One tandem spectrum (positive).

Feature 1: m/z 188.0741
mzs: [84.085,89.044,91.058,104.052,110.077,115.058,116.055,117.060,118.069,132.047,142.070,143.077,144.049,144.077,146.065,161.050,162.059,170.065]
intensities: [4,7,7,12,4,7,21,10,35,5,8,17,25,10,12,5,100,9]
Level 4: C8H14NO2S+. tR 2.7 min.

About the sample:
Sample origin: Mus musculus
MS platform: impact
Time: day 24 post-infection
Latitude and longitude as deposited: 32.84 N, 117.26 W
Health: healthy
Material: feces
Treatment: uninfected control
Extract: 50% methanol
Method: LC-MS C18 positive ESI, maXis Impact
Infection phase: post
Tags: Chagas, fecal, Trypanosoma cruzi
Accession: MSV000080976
